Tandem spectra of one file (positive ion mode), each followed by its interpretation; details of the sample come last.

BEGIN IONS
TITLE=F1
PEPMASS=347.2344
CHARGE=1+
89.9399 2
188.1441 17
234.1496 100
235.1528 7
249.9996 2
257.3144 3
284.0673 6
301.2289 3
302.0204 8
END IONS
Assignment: Likely formula C20H30N2O3 ([M+H]+, ion C20H31N2O3+). Eluted at 1164 s.
Peaks: m/z 188.1441 C13H18N+ loss of C7H13NO3; m/z 234.1496 C14H20NO2+ loss of C6H11NO
Chance of each structure for C20H30N2O3 [M+H]+: CC(C)CC(NC(Cc1ccccc1)C(=O)N1CCCCC1)C(=O)O (in silico), p=0.11; something else, p=0.89

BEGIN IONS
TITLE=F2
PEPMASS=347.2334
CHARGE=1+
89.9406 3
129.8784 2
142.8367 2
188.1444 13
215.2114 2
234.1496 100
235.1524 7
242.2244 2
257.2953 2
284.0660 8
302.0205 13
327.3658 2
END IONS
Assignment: Likely formula C20H30N2O3 ([M+H]+, ion C20H31N2O3+). Likely class: Carboxylic acids and derivatives. Eluted at 1167 s.
Peaks: m/z 188.1444 C13H18N+ loss of C7H13NO3; m/z 234.1496 C14H20NO2+ loss of C6H11NO
Chance of each structure for C20H30N2O3 [M+H]+: CC(C)CC(NC(Cc1ccccc1)C(=O)N1CCCCC1)C(=O)O (in silico), p=0.11; something else, p=0.89

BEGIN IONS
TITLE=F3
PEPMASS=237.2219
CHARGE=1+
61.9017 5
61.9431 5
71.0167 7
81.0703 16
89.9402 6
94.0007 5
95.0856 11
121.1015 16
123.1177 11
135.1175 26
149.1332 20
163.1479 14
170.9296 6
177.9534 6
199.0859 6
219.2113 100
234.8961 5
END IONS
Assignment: Ion formula C16H29O+; adduct and structure open. Eluted at 1357 s.
Peaks: m/z 81.0703 C6H9+ loss of C10H20O; m/z 95.0856 C7H11+ loss of C9H18O; m/z 121.1015 C9H13+ loss of C7H16O; m/z 123.1177 C9H15+ loss of C7H14O; m/z 135.1175 C10H15+ loss of C6H14O; m/z 149.1332 C11H17+ loss of C5H12O; m/z 163.1479 C12H19+ loss of C4H10O; m/z 219.2113 C16H27+ loss of H2O

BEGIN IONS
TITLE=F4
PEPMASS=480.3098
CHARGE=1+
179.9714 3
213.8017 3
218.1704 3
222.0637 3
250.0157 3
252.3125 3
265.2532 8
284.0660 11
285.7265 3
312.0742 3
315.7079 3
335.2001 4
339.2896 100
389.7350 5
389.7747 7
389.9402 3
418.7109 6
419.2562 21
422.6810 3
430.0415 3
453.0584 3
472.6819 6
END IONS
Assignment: LPE 18:1, C23H46NO7P, [M+H]+; lysophosphatidylethanolamine by its class-specific fragments. Eluted at 1423 s.
Peaks: m/z 265.2532 C18H33O+; m/z 339.2896 C21H39O3+ loss of C2H8NO4P; m/z 419.2562 C21H40O6P+ loss of C2H7NO

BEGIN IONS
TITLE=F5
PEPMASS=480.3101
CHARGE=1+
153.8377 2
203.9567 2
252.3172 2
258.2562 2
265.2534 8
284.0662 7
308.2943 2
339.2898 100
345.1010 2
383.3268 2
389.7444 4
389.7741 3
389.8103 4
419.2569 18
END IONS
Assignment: LPE 18:1, C23H46NO7P, [M+H]+; lysophosphatidylethanolamine by its class-specific fragments. Eluted at 1424 s.
Peaks: m/z 265.2534 C18H33O+; m/z 339.2898 C21H39O3+ loss of C2H8NO4P; m/z 419.2569 C21H40O6P+ loss of C2H7NO

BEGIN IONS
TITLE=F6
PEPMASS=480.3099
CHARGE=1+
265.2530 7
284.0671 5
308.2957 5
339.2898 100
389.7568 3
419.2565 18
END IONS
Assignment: LPE 18:1, C23H46NO7P, [M+H]+; lysophosphatidylethanolamine by its class-specific fragments. Eluted at 1427 s.
Peaks: m/z 265.2530 C18H33O+; m/z 308.2957 C20H38NO+ loss of C3H9O6P; m/z 339.2898 C21H39O3+ loss of C2H8NO4P; m/z 419.2565 C21H40O6P+ loss of C2H7NO

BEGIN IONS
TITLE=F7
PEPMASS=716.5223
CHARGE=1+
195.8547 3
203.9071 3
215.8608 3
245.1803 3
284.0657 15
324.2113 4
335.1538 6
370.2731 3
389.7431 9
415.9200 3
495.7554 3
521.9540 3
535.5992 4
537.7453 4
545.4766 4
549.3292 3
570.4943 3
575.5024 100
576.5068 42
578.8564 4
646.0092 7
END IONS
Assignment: phosphatidylethanolamine; PE 34:2; C39H74NO8P; [M+H]+. Eluted at 1480 s.
Peaks: m/z 575.5024 C37H67O4+ loss of C2H8NO4P

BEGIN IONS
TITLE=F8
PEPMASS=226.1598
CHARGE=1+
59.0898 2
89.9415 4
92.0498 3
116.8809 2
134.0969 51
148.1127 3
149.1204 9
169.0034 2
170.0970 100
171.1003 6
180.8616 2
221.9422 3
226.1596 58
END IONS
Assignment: Ion formula C16H20N+; adduct and structure open. Likely class: Benzene and substituted derivatives. Eluted at 1547 s.
Peaks: m/z 134.0969 C9H12N+ loss of C7H8; m/z 170.0970 C12H12N+ loss of C4H8; m/z 226.1596 precursor

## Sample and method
Source given for the study: Actinobacteria
Study: Awakening ancient polar Actinobacteria: diversity, evolution and specialized metabolite potential
